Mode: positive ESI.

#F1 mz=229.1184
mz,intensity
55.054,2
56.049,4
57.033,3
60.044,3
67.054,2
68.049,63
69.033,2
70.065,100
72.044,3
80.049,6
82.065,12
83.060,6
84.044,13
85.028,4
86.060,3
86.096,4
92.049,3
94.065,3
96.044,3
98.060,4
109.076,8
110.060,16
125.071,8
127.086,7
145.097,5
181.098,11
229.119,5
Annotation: Ion C10H17N2O4+, likely [M+H]+ of C10H16N2O4; structure open. Retention time: 0.6 min.
Peaks: m/z 56.049 C3H6N+ (C7H11NO4 lost); m/z 68.049 C4H6N+ (C6H11NO4 lost); m/z 70.065 C4H8N+ (C6H9NO4 lost); m/z 80.049 C5H6N+ (C5H11NO4 lost); m/z 82.065 C5H8N+ (C5H9NO4 lost); m/z 83.060 C4H7N2+ (C6H10O4 lost); m/z 84.044 C4H6NO+ (C6H11NO3 lost); m/z 109.076 C6H9N2+ (C4H8O4 lost); m/z 110.060 C6H8NO+ (C4H9NO3 lost); m/z 125.071 C6H9N2O+ (C4H8O3 lost); m/z 127.086 C6H11N2O+ (C4H6O3 lost); m/z 145.097 C6H13N2O2+ (C4H4O2 lost); m/z 181.098 C9H13N2O2+ (CH4O2 lost); m/z 229.119 precursor

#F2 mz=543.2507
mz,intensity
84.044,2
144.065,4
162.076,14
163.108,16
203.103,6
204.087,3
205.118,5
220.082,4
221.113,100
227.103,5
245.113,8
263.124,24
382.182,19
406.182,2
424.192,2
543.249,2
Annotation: Ion C20H39N4O13+, likely [M+H]+ of C20H38N4O13; structure open. Retention time: 0.7 min.
Peaks: m/z 144.065 C6H10NO3+; m/z 162.076 C6H12NO4+; m/z 163.108 C6H15N2O3+; m/z 203.103 C8H15N2O4+; m/z 205.118 C8H17N2O4+; m/z 221.113 C8H17N2O5+; m/z 227.103 C10H15N2O4+; m/z 245.113 C10H17N2O5+; m/z 263.124 C10H19N2O6+; m/z 382.182 C14H28N3O9+ (C6H11NO4 lost); m/z 543.249 precursor

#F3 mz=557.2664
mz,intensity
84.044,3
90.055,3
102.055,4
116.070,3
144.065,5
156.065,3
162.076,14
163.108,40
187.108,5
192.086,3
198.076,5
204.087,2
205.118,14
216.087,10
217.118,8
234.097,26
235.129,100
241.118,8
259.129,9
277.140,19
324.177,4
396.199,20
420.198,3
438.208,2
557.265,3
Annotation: Ion C21H41N4O13+, likely [M+H]+ of C21H40N4O13; structure open. Likely class: Organooxygen compounds. Retention time: 0.7 min.
Peaks: m/z 144.065 C6H10NO3+; m/z 162.076 C6H12NO4+; m/z 163.108 C6H15N2O3+; m/z 187.108 C8H15N2O3+; m/z 198.076 C9H12NO4+; m/z 205.118 C8H17N2O4+; m/z 216.087 C9H14NO5+; m/z 217.118 C9H17N2O4+; m/z 234.097 C9H16NO6+; m/z 235.129 C9H19N2O5+; m/z 241.118 C11H17N2O4+; m/z 259.129 C11H19N2O5+; m/z 277.140 C11H21N2O6+; m/z 324.177 C12H26N3O7+; m/z 396.199 C15H30N3O9+ (C6H11NO4 lost); m/z 557.265 precursor

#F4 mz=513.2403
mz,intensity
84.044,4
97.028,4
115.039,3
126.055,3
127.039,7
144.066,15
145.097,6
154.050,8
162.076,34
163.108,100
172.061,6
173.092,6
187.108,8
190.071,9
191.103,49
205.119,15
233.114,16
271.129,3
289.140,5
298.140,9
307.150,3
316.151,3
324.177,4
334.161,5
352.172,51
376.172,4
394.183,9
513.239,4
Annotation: Ion C19H37N4O12+, likely [M+H]+ of C19H36N4O12; structure open. Likely class: Organooxygen compounds. Retention time: 0.7 min.
Peaks: m/z 84.044 C4H6NO+; m/z 127.039 C6H7O3+; m/z 144.066 C6H10NO3+; m/z 145.097 C6H13N2O2+; m/z 154.050 C7H8NO3+; m/z 162.076 C6H12NO4+; m/z 163.108 C6H15N2O3+; m/z 172.061 C7H10NO4+; m/z 173.092 C7H13N2O3+; m/z 187.108 C8H15N2O3+; m/z 190.071 C7H12NO5+; m/z 191.103 C7H15N2O4+; m/z 205.119 C8H17N2O4+; m/z 233.114 C9H17N2O5+; m/z 289.140 C12H21N2O6+; m/z 334.161 C13H24N3O7+ (C6H13NO5 lost); m/z 352.172 C13H26N3O8+ (C6H11NO4 lost); m/z 376.172 C15H26N3O8+ (C4H11NO4 lost); m/z 394.183 C15H28N3O9+ (C4H9NO3 lost); m/z 513.239 precursor

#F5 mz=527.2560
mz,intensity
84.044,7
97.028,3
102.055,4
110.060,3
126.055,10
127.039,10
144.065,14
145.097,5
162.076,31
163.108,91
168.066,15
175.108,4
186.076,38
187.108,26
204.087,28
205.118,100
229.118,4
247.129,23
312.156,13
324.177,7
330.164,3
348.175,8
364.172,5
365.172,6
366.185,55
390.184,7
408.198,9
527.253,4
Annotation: Ion C20H39N4O12+, likely [M+H]+ of C20H38N4O12; structure open. Likely class: Organooxygen compounds. Retention time: 0.7 min.
Peaks: m/z 84.044 C4H6NO+; m/z 126.055 C6H8NO2+; m/z 127.039 C6H7O3+; m/z 144.065 C6H10NO3+; m/z 145.097 C6H13N2O2+; m/z 162.076 C6H12NO4+; m/z 163.108 C6H15N2O3+; m/z 168.066 C8H10NO3+; m/z 175.108 C7H15N2O3+; m/z 186.076 C8H12NO4+; m/z 187.108 C8H15N2O3+; m/z 204.087 C8H14NO5+; m/z 205.118 C8H17N2O4+; m/z 229.118 C10H17N2O4+; m/z 247.129 C10H19N2O5+; m/z 312.156 C16H24O6+•; m/z 324.177 C12H26N3O7+; m/z 348.175 C14H26N3O7+ (C6H13NO5 lost); m/z 365.172 C18H25N2O6+ (C2H14N2O6 lost); m/z 366.185 C14H28N3O8+ (C6H11NO4 lost); m/z 408.198 C16H30N3O9+ (C4H9NO3 lost); m/z 527.253 precursor

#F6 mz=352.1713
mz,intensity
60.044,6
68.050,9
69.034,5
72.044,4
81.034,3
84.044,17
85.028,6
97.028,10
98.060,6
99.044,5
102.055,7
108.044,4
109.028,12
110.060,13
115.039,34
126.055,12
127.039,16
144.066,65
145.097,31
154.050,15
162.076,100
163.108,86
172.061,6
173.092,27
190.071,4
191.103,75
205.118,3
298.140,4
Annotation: Ion C13H26N3O8+, likely [M+H]+ of C13H25N3O8; structure open. Likely class: Organooxygen compounds. Retention time: 0.7 min.
Peaks: m/z 60.044 C2H6NO+; m/z 68.050 C4H6N+; m/z 69.034 C4H5O+; m/z 72.044 C3H6NO+; m/z 84.044 C4H6NO+; m/z 85.028 C4H5O2+; m/z 97.028 C5H5O2+; m/z 98.060 C5H8NO+; m/z 99.044 C5H7O2+; m/z 102.055 C4H8NO2+; m/z 108.044 C6H6NO+; m/z 109.028 C6H5O2+; m/z 110.060 C6H8NO+; m/z 115.039 C5H7O3+; m/z 126.055 C6H8NO2+; m/z 127.039 C6H7O3+; m/z 144.066 C6H10NO3+; m/z 145.097 C6H13N2O2+; m/z 154.050 C7H8NO3+ (C6H18N2O5 lost); m/z 162.076 C6H12NO4+ (C7H14N2O4 lost); m/z 163.108 C6H15N2O3+ (C7H11NO5 lost); m/z 172.061 C7H10NO4+ (C6H16N2O4 lost); m/z 173.092 C7H13N2O3+ (C6H13NO5 lost); m/z 191.103 C7H15N2O4+ (C6H11NO4 lost); m/z 298.140 C13H20N3O5+ (3 H2O lost)

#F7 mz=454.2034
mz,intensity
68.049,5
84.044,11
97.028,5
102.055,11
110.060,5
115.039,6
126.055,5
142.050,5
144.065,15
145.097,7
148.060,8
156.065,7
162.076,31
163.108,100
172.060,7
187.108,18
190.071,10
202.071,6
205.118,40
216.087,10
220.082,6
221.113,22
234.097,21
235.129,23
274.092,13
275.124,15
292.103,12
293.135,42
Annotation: Ion C17H32N3O11+, likely [M+H]+ of C17H31N3O11; structure open. Retention time: 0.7 min.
Possible structures for C17H31N3O11 [M+H]+ (probability): 3''-Oxogentamicin A2, NC1CC(N)C(OC2OC(CO)C(O)C(O)C2N)C(O)C1OC1OCC(O)C(=O)C1O (0.14); none of these (0.86)
Peaks: m/z 68.049 C4H6N+; m/z 84.044 C4H6NO+; m/z 97.028 C5H5O2+; m/z 102.055 C4H8NO2+; m/z 110.060 C6H8NO+; m/z 115.039 C5H7O3+; m/z 126.055 C6H8NO2+; m/z 142.050 C6H8NO3+; m/z 144.065 C6H10NO3+; m/z 145.097 C6H13N2O2+; m/z 148.060 C5H10NO4+; m/z 156.065 C7H10NO3+; m/z 162.076 C6H12NO4+; m/z 163.108 C6H15N2O3+; m/z 172.060 C7H10NO4+; m/z 187.108 C8H15N2O3+; m/z 190.071 C7H12NO5+; m/z 202.071 C8H12NO5+; m/z 205.118 C8H17N2O4+; m/z 216.087 C9H14NO5+; m/z 220.082 C8H14NO6+; m/z 221.113 C8H17N2O5+; m/z 234.097 C9H16NO6+; m/z 235.129 C9H19N2O5+; m/z 274.092 C11H16NO7+ (C6H16N2O4 lost); m/z 275.124 C11H19N2O6+ (C6H13NO5 lost); m/z 292.103 C11H18NO8+ (C6H14N2O3 lost); m/z 293.135 C11H21N2O7+ (C6H11NO4 lost)

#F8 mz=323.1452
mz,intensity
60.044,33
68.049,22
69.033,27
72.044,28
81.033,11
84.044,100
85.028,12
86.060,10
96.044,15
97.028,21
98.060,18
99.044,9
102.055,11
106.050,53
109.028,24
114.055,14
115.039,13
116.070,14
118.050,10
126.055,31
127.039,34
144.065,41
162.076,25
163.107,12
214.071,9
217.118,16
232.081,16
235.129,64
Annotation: Composition C12H23N2O8+; not identified further. Retention time: 0.7 min.
Peaks: m/z 60.044 C2H6NO+; m/z 68.049 C4H6N+; m/z 69.033 C4H5O+; m/z 72.044 C3H6NO+; m/z 81.033 C5H5O+; m/z 84.044 C4H6NO+; m/z 85.028 C4H5O2+; m/z 86.060 C4H8NO+; m/z 96.044 C5H6NO+; m/z 97.028 C5H5O2+; m/z 98.060 C5H8NO+; m/z 99.044 C5H7O2+; m/z 102.055 C4H8NO2+; m/z 106.050 C3H8NO3+; m/z 109.028 C6H5O2+; m/z 114.055 C5H8NO2+; m/z 115.039 C5H7O3+; m/z 116.070 C5H10NO2+; m/z 118.050 C4H8NO3+; m/z 126.055 C6H8NO2+ (C6H15NO6 lost); m/z 127.039 C6H7O3+ (C6H16N2O5 lost); m/z 144.065 C6H10NO3+ (C6H13NO5 lost); m/z 162.076 C6H12NO4+ (C6H11NO4 lost); m/z 163.107 C6H15N2O3+ (C6H8O5 lost); m/z 214.071 C9H12NO5+ (C3H11NO3 lost); m/z 217.118 C9H17N2O4+ (C3H6O4 lost); m/z 232.081 C9H14NO6+ (C3H9NO2 lost); m/z 235.129 C9H19N2O5+ (C3H4O3 lost)

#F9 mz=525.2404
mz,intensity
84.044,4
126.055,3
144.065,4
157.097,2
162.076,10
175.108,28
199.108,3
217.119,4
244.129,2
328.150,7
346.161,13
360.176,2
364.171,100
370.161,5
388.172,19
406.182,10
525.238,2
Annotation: Composition C20H37N4O12+; not identified further. This ion alone may not settle the call. Retention time: 0.7 min.
Peaks: m/z 162.076 C6H12NO4+; m/z 175.108 C7H15N2O3+; m/z 328.150 C14H22N3O6+ (C6H15NO6 lost); m/z 346.161 C14H24N3O7+ (C6H13NO5 lost); m/z 364.171 C14H26N3O8+ (C6H11NO4 lost); m/z 388.172 C16H26N3O8+ (C4H11NO4 lost); m/z 406.182 C16H28N3O9+ (C4H9NO3 lost); m/z 525.238 precursor

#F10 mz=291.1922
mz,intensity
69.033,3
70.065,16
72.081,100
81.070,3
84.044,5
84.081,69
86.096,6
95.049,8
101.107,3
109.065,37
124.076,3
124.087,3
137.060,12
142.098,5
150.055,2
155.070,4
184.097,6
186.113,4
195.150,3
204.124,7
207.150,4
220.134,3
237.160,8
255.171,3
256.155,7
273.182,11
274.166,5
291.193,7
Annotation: Formula only (level 4): C13H26N2O5, [M+H]+. Retention time: 0.7 min.
Peaks: m/z 70.065 C4H8N+; m/z 72.081 C4H10N+; m/z 84.044 C4H6NO+; m/z 84.081 C5H10N+; m/z 86.096 C5H12N+; m/z 95.049 C6H7O+ (C7H20N2O4 lost); m/z 109.065 C7H9O+ (C6H18N2O4 lost); m/z 137.060 C8H9O2+ (C5H18N2O3 lost); m/z 186.113 C9H16NO3+ (C4H11NO2 lost); m/z 204.124 C9H18NO4+ (C4H9NO lost); m/z 237.160 C13H21N2O2+ (3 H2O lost); m/z 256.155 C13H22NO4+ (H2O + NH3 lost); m/z 273.182 C13H25N2O4+ (H2O lost); m/z 274.166 C13H24NO5+ (NH3 lost); m/z 291.193 precursor

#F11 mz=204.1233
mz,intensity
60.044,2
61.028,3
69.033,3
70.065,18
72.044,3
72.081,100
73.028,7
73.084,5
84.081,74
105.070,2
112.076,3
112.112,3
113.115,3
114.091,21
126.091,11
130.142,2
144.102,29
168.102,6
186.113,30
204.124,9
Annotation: Composition C9H18NO4+; not identified further. Retention time: 0.7 min.
Peaks: m/z 70.065 C4H8N+ (C5H10O4 lost); m/z 72.081 C4H10N+ (C5H8O4 lost); m/z 73.028 C3H5O2+ (C6H13NO2 lost); m/z 84.081 C5H10N+ (C4H8O4 lost); m/z 114.091 C6H12NO+ (C3H6O3 lost); m/z 126.091 C7H12NO+ (C2H6O3 lost); m/z 144.102 C7H14NO2+ (C2H4O2 lost); m/z 168.102 C9H14NO2+ (2 H2O lost); m/z 186.113 C9H16NO3+ (H2O lost); m/z 204.124 precursor

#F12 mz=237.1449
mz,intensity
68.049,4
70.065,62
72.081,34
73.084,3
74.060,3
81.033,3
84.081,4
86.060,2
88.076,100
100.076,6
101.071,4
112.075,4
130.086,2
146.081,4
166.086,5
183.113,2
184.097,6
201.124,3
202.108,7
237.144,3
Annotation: Composition C9H21N2O5+; not identified further. Retention time: 0.7 min.
Peaks: m/z 70.065 C4H8N+ (C5H13NO5 lost); m/z 72.081 C4H10N+ (C5H11NO5 lost); m/z 84.081 C5H10N+ (C4H11NO5 lost); m/z 88.076 C4H10NO+ (C5H11NO4 lost); m/z 100.076 C5H10NO+ (C4H11NO4 lost); m/z 166.086 C9H12NO2+ (H9NO3 lost); m/z 184.097 C9H14NO3+ (2 H2O + NH3 lost); m/z 202.108 C9H16NO4+ (H2O + NH3 lost); m/z 237.144 precursor

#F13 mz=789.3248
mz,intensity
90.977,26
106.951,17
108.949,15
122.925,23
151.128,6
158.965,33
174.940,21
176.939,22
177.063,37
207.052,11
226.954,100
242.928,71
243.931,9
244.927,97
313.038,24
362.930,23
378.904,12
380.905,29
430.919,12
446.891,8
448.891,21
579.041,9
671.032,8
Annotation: Unassigned. Retention time: 0.7 min.

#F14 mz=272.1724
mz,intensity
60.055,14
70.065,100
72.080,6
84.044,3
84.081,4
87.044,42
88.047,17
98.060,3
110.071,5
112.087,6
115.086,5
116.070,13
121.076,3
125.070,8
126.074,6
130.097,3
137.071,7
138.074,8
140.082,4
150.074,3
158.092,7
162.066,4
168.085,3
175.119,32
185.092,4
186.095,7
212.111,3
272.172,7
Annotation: Ion C11H22N5O3+, likely [M+H]+ of C11H21N5O3; structure open. Likely class: Carboxylic acids and derivatives. Retention time: 0.8 min.
Peaks: m/z 70.065 C4H8N+; m/z 72.080 C4H10N+; m/z 84.081 C5H10N+ (C6H12N4O3 lost); m/z 87.044 C4H7O2+ (C7H15N5O lost); m/z 110.071 C5H8N3+ (C6H14N2O3 lost); m/z 112.087 C5H10N3+ (C6H12N2O3 lost); m/z 115.086 C5H11N2O+ (C6H11N3O2 lost); m/z 116.070 C5H10NO2+ (C6H12N4O lost); m/z 125.070 C6H9N2O+ (C5H13N3O2 lost); m/z 137.071 C7H9N2O+ (C4H13N3O2 lost); m/z 140.082 C6H10N3O+ (C5H12N2O2 lost); m/z 158.092 C6H12N3O2+ (C5H10N2O lost); m/z 175.119 C6H15N4O2+ (C5H7NO lost); m/z 185.092 C8H13N2O3+ (C3H9N3 lost); m/z 272.172 precursor

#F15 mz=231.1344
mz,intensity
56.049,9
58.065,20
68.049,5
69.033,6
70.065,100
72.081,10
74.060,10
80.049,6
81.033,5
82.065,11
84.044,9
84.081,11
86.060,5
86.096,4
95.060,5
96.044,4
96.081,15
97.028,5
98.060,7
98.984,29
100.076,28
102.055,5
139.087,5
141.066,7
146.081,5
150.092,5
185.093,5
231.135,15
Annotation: Tentative composition C10H19N2O4+. This ion alone may not settle the call. Retention time: 0.8 min.
Peaks: m/z 56.049 C3H6N+ (C7H13NO4 lost); m/z 58.065 C3H8N+ (C7H11NO4 lost); m/z 68.049 C4H6N+ (C6H13NO4 lost); m/z 69.033 C4H5O+ (C6H14N2O3 lost); m/z 70.065 C4H8N+ (C6H11NO4 lost); m/z 72.081 C4H10N+ (C6H9NO4 lost); m/z 74.060 C3H8NO+ (C7H11NO3 lost); m/z 80.049 C5H6N+ (C5H13NO4 lost); m/z 81.033 C5H5O+ (C5H14N2O3 lost); m/z 82.065 C5H8N+ (C5H11NO4 lost); m/z 84.044 C4H6NO+ (C6H13NO3 lost); m/z 84.081 C5H10N+ (C5H9NO4 lost); m/z 86.060 C4H8NO+ (C6H11NO3 lost); m/z 86.096 C5H12N+ (C5H7NO4 lost); m/z 95.060 C5H7N2+ (C5H12O4 lost); m/z 96.044 C5H6NO+ (C5H13NO3 lost); m/z 96.081 C6H10N+ (C4H9NO4 lost); m/z 97.028 C5H5O2+ (C5H14N2O2 lost); m/z 98.060 C5H8NO+ (C5H11NO3 lost); m/z 100.076 C5H10NO+ (C5H9NO3 lost); m/z 102.055 C4H8NO2+ (C6H11NO2 lost); m/z 139.087 C7H11N2O+ (C3H8O3 lost); m/z 141.066 C6H9N2O2+ (C4H10O2 lost); m/z 146.081 C6H12NO3+ (C4H7NO lost); m/z 150.092 C9H12NO+ (CH7NO3 lost); m/z 185.093 C8H13N2O3+ (C2H6O lost); m/z 231.135 precursor

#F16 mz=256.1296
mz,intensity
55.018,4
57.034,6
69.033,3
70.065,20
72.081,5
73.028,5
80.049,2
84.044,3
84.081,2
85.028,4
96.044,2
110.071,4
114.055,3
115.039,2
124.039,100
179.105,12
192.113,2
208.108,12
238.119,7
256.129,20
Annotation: Ion C11H18N3O4+, likely [M+H]+ of C11H17N3O4; structure open. Retention time: 0.8 min.
Peaks: m/z 57.034 C3H5O+ (C8H13N3O3 lost); m/z 70.065 C4H8N+ (C7H10N2O4 lost); m/z 72.081 C4H10N+ (C7H8N2O4 lost); m/z 73.028 C3H5O2+ (C8H13N3O2 lost); m/z 124.039 C6H6NO2+ (C5H12N2O2 lost); m/z 179.105 C9H13N3O+•; m/z 208.108 C10H14N3O2+ (CH4O2 lost); m/z 238.119 C11H16N3O3+ (H2O lost); m/z 256.129 precursor

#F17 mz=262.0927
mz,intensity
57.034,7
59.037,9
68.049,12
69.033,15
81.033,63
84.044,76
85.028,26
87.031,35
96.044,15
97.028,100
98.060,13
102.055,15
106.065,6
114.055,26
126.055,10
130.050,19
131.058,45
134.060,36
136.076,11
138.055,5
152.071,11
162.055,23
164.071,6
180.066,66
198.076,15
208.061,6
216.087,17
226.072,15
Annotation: Composition C10H16NO7+; not identified further. Retention time: 0.8 min.
Possible structures for C10H15NO7 [M+H]+ (probability): O=C(O)C1CCC(=O)N1CC1(O)OCC(O)C1O (in silico) (0.07); O=C(O)CCC(C(=O)O)N1CC(O)CC1C(=O)O (0.07); O=C(O)C1CCC(=O)N1CC1OC(O)C(O)C1O (in silico) (0.03); none of these (0.83)
Peaks: m/z 57.034 C3H5O+; m/z 68.049 C4H6N+ (C6H10O7 lost); m/z 69.033 C4H5O+ (C6H11NO6 lost); m/z 81.033 C5H5O+ (C5H11NO6 lost); m/z 84.044 C4H6NO+ (C6H10O6 lost); m/z 85.028 C4H5O2+ (C6H11NO5 lost); m/z 96.044 C5H6NO+ (C5H10O6 lost); m/z 97.028 C5H5O2+ (C5H11NO5 lost); m/z 98.060 C5H8NO+ (C5H8O6 lost); m/z 102.055 C4H8NO2+ (C6H8O5 lost); m/z 106.065 C7H8N+ (C3H8O7 lost); m/z 114.055 C5H8NO2+ (C5H8O5 lost); m/z 126.055 C6H8NO2+ (C4H8O5 lost); m/z 130.050 C5H8NO3+ (C5H8O4 lost); m/z 134.060 C8H8NO+ (C2H8O6 lost); m/z 136.076 C8H10NO+ (C2H6O6 lost); m/z 138.055 C7H8NO2+ (C3H8O5 lost); m/z 152.071 C8H10NO2+ (C2H6O5 lost); m/z 162.055 C9H8NO2+ (CH8O5 lost); m/z 164.071 C9H10NO2+ (CH6O5 lost); m/z 180.066 C9H10NO3+ (CH6O4 lost); m/z 198.076 C9H12NO4+ (CH2O2 + H2O lost); m/z 208.061 C10H10NO4+ (3 H2O lost); m/z 216.087 C9H14NO5+ (CH2O2 lost); m/z 226.072 C10H12NO5+ (2 H2O lost)

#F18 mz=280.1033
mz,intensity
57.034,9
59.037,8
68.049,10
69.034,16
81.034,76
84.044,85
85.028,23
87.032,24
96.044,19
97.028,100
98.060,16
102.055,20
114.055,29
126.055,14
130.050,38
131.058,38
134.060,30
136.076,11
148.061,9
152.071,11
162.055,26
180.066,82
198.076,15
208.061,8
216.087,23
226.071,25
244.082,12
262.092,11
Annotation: Ion C10H18NO8+, likely [M+H]+ of C10H17NO8; structure open. Retention time: 0.8 min.
Possible structures for C10H17NO8 [M+H]+ (probability): O=C(O)CCC(NCC1(O)OCC(O)C1O)C(=O)O (in silico) (0.07); O=C(O)CCC(NCC(=O)C(O)C(O)CO)C(=O)O (in silico) (0.04); NC(CCC(=O)O)C(=O)OCC1OC(O)C(O)C1O (0.04); none of these (0.85)
Peaks: m/z 57.034 C3H5O+; m/z 68.049 C4H6N+; m/z 69.034 C4H5O+; m/z 81.034 C5H5O+ (C5H13NO7 lost); m/z 84.044 C4H6NO+ (C6H12O7 lost); m/z 85.028 C4H5O2+ (C6H13NO6 lost); m/z 96.044 C5H6NO+ (C5H12O7 lost); m/z 97.028 C5H5O2+ (C5H13NO6 lost); m/z 98.060 C5H8NO+ (C5H10O7 lost); m/z 102.055 C4H8NO2+ (C6H10O6 lost); m/z 114.055 C5H8NO2+ (C5H10O6 lost); m/z 126.055 C6H8NO2+ (C4H10O6 lost); m/z 130.050 C5H8NO3+ (C5H10O5 lost); m/z 134.060 C8H8NO+ (C2H10O7 lost); m/z 136.076 C8H10NO+ (C2H8O7 lost); m/z 148.061 C5H10NO4+ (C5H8O4 lost); m/z 152.071 C8H10NO2+ (C2H8O6 lost); m/z 162.055 C9H8NO2+ (CH10O6 lost); m/z 180.066 C9H10NO3+ (CH8O5 lost); m/z 198.076 C9H12NO4+ (CH6O4 lost); m/z 208.061 C10H10NO4+ (H8O4 lost); m/z 216.087 C9H14NO5+ (CH2O2 + H2O lost); m/z 226.071 C10H12NO5+ (3 H2O lost); m/z 244.082 C10H14NO6+ (2 H2O lost); m/z 262.092 C10H16NO7+ (H2O lost)

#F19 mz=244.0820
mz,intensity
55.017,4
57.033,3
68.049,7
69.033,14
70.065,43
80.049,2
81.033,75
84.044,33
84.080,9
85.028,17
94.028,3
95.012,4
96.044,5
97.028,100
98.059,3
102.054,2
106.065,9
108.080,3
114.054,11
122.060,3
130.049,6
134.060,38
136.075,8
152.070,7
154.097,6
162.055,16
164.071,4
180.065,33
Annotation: Composition C10H14NO6+; not identified further. Likely class: Carboxylic acids and derivatives. Retention time: 0.8 min.
Peaks: m/z 55.017 C3H3O+ (C7H11NO5 lost); m/z 68.049 C4H6N+ (C6H8O6 lost); m/z 69.033 C4H5O+ (C6H9NO5 lost); m/z 70.065 C4H8N+ (C6H6O6 lost); m/z 81.033 C5H5O+ (C5H9NO5 lost); m/z 84.044 C4H6NO+ (C6H8O5 lost); m/z 84.080 C5H10N+ (C5H4O6 lost); m/z 85.028 C4H5O2+ (C6H9NO4 lost); m/z 96.044 C5H6NO+ (C5H8O5 lost); m/z 97.028 C5H5O2+ (C5H9NO4 lost); m/z 106.065 C7H8N+ (C3H6O6 lost); m/z 114.054 C5H8NO2+ (C5H6O4 lost); m/z 130.049 C5H8NO3+ (C5H6O3 lost); m/z 134.060 C8H8NO+ (C2H6O5 lost); m/z 136.075 C8H10NO+ (C2H4O5 lost); m/z 152.070 C8H10NO2+ (C2H4O4 lost); m/z 162.055 C9H8NO2+ (CH6O4 lost); m/z 180.065 C9H10NO3+ (CH2O2 + H2O lost)

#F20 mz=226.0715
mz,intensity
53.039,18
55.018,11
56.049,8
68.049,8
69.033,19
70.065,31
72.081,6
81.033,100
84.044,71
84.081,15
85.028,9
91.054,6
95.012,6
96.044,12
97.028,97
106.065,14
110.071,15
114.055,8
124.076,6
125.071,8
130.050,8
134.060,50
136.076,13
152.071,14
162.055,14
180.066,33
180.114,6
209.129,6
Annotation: Composition C10H12NO5+; not identified further. Likely class: Carboxylic acids and derivatives. May be an in-source fragment of F18. Retention time: 0.9 min.
Peaks: m/z 53.039 C4H5+ (C6H7NO5 lost); m/z 55.018 C3H3O+ (C7H9NO4 lost); m/z 56.049 C3H6N+ (C7H6O5 lost); m/z 68.049 C4H6N+ (C6H6O5 lost); m/z 69.033 C4H5O+ (C6H7NO4 lost); m/z 70.065 C4H8N+ (C6H4O5 lost); m/z 81.033 C5H5O+ (C5H7NO4 lost); m/z 84.044 C4H6NO+ (C6H6O4 lost); m/z 85.028 C4H5O2+ (C6H7NO3 lost); m/z 91.054 C7H7+ (C3H5NO5 lost); m/z 95.012 C5H3O2+ (C5H9NO3 lost); m/z 96.044 C5H6NO+ (C5H6O4 lost); m/z 97.028 C5H5O2+ (C5H7NO3 lost); m/z 106.065 C7H8N+ (C3H4O5 lost); m/z 114.055 C5H8NO2+ (C5H4O3 lost); m/z 124.076 C7H10NO+ (C3H2O4 lost); m/z 130.050 C5H8NO3+ (C5H4O2 lost); m/z 134.060 C8H8NO+ (C2H4O4 lost); m/z 136.076 C8H10NO+ (C2H2O4 lost); m/z 152.071 C8H10NO2+ (C2H2O3 lost); m/z 162.055 C9H8NO2+ (CH2O2 + H2O lost); m/z 180.066 C9H10NO3+ (CH2O2 lost)

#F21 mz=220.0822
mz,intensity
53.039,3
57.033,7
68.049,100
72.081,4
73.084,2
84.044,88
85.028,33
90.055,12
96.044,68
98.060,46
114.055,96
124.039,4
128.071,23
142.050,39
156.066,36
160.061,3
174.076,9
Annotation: Ion C8H14NO6+, likely [M+H]+ of C8H13NO6; structure open. Likely class: Carboxylic acids and derivatives. Retention time: 0.9 min.
Possible structures for C8H13NO6 [M+H]+ (probability): 2-[(2-methoxyacetyl)amino]pentanedioic acid, COCC(=O)NC(CCC(=O)O)C(=O)O (0.37); none of these (0.63)
Peaks: m/z 57.033 C3H5O+ (C5H9NO5 lost); m/z 68.049 C4H6N+ (C4H8O6 lost); m/z 84.044 C4H6NO+ (C4H8O5 lost); m/z 85.028 C4H5O2+ (C4H9NO4 lost); m/z 90.055 C3H8NO2+ (C5H6O4 lost); m/z 96.044 C5H6NO+ (C3H8O5 lost); m/z 98.060 C5H8NO+ (C3H6O5 lost); m/z 114.055 C5H8NO2+ (C3H6O4 lost); m/z 128.071 C6H10NO2+ (C2H4O4 lost); m/z 142.050 C6H8NO3+ (C2H6O3 lost); m/z 156.066 C7H10NO3+ (CH2O2 + H2O lost); m/z 174.076 C7H12NO4+ (CH2O2 lost)

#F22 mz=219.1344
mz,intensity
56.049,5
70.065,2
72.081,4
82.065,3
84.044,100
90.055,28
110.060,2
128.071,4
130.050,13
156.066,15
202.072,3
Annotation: Ion C9H19N2O4+, likely [M+H]+ of C9H18N2O4; structure open. Likely class: Carboxylic acids and derivatives. Retention time: 0.9 min.
Peaks: m/z 56.049 C3H6N+ (C6H13NO4 lost); m/z 72.081 C4H10N+ (C5H9NO4 lost); m/z 84.044 C4H6NO+ (C5H13NO3 lost); m/z 90.055 C3H8NO2+ (C6H11NO2 lost); m/z 128.071 C6H10NO2+ (C3H9NO2 lost); m/z 130.050 C5H8NO3+ (C4H11NO lost); m/z 156.066 C7H10NO3+ (C2H9NO lost)

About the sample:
Species: Burkholderia
Acquired on: Orbitrap ID-X
Extract: XAD resin
Method: Orbitrap ID-X LC-MS/MS
Medium: M20
Project: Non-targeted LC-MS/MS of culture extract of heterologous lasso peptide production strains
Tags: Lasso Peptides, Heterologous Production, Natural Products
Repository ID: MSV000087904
